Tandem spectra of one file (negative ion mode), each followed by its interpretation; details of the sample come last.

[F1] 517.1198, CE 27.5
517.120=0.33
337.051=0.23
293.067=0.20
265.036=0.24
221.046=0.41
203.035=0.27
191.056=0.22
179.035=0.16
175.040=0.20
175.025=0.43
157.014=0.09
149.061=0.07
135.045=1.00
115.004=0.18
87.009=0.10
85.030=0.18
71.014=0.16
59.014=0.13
C21H25O15-; most likely C21H26O15 as [M-H]-. No structure assigned. Estimated probability 0.97.
Peak assignments: 517.120 C21H25O15- (precursor); 293.067 C14H13O7-; 265.036 C12H9O7-; 221.046 C11H9O5-; 203.035 C11H7O4-; 191.056 C7H11O6-; 179.035 C9H7O4-; 175.040 C10H7O3-; 175.025 C6H7O6-; 157.014 C6H5O5-; 149.061 C9H9O2-; 135.045 C8H7O2-; 115.004 C4H3O4-; 87.009 C3H3O3-; 85.030 C4H5O2-; 71.014 C3H3O2-; 59.014 C2H3O2-

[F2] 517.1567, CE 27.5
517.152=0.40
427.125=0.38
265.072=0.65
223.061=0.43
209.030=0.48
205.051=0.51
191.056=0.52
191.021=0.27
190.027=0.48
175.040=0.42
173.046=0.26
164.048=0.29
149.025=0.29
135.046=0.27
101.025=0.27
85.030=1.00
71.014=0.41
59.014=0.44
C22H29O14-; most likely C22H30O14 as [M-H]-. No structure assigned. Estimated probability 0.99.
Peak assignments: 517.152 C22H29O14- (precursor); 427.125 C19H23O11-; 265.072 C13H13O6-; 223.061 C11H11O5-; 209.030 C6H9O8-; 205.051 C11H9O4-; 191.056 C7H11O6-; 191.021 C6H7O7-; 190.027 C10H6O4-•; 175.040 C10H7O3-; 173.046 C7H9O5-; 164.048 C9H8O3-•; 149.025 C8H5O3-; 135.046 C8H7O2-; 101.025 C4H5O3-; 85.030 C4H5O2-; 71.014 C3H3O2-; 59.014 C2H3O2-

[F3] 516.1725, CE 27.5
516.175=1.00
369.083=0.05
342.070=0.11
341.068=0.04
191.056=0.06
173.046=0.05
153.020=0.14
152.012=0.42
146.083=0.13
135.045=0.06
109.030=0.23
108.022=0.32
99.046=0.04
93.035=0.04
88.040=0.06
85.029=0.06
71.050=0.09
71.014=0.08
Ion formula C22H30NO13-; adduct and structure open. Likely class: Organooxygen compounds. Estimated probability 0.91.
Peak assignments: 516.175 C22H30NO13- (precursor); 369.083 C16H17O10-; 191.056 C7H11O6-; 173.046 C7H9O5-; 153.020 C7H5O4-; 152.012 C7H4O4-•; 146.083 C6H12NO3-; 135.045 C8H7O2-; 109.030 C6H5O2-; 108.022 C6H4O2-•; 99.046 C5H7O2-; 93.035 C6H5O-; 88.040 C3H6NO2-; 85.029 C4H5O2-; 71.050 C4H7O-; 71.014 C3H3O2-

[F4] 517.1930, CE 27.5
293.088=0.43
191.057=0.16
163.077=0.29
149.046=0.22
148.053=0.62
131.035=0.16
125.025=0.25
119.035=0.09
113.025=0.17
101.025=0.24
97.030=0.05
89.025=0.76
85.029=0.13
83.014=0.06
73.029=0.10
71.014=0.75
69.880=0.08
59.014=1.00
C23H33O13-; most likely C22H32O11 as [M+HCOO]-. No structure assigned. Estimated probability 0.75.
Peak assignments: 293.088 C11H17O9-; 191.057 C7H11O6-; 163.077 C10H11O2-; 149.046 C5H9O5-; 148.053 C9H8O2-•; 131.035 C5H7O4-; 125.025 C6H5O3-; 119.035 C4H7O4-; 113.025 C5H5O3-; 101.025 C4H5O3-; 97.030 C5H5O2-; 89.025 C3H5O3-; 85.029 C4H5O2-; 83.014 C4H3O2-; 73.029 C3H5O2-; 71.014 C3H3O2-; 59.014 C2H3O2-

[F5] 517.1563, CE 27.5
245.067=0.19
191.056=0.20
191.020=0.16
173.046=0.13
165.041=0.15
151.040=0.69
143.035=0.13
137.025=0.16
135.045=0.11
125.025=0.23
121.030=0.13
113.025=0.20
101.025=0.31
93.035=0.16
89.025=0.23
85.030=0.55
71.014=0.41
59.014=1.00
Ion formula C22H29O14-; adduct and structure open. Estimated probability 0.99.
Peak assignments: 245.067 C10H13O7-; 191.056 C7H11O6-; 191.020 C6H7O7-; 173.046 C7H9O5-; 165.041 C5H9O6-; 151.040 C8H7O3-; 143.035 C6H7O4-; 137.025 C7H5O3-; 135.045 C8H7O2-; 125.025 C6H5O3-; 121.030 C7H5O2-; 113.025 C5H5O3-; 101.025 C4H5O3-; 93.035 C6H5O-; 89.025 C3H5O3-; 85.030 C4H5O2-; 71.014 C3H3O2-; 59.014 C2H3O2-

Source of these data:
Study organism: Phyllostachys edulis
Mass spectrometer: Q Exactive
Title: Reference metabolome of Phyllostachys edulis, several tissues, redundant spectra removed
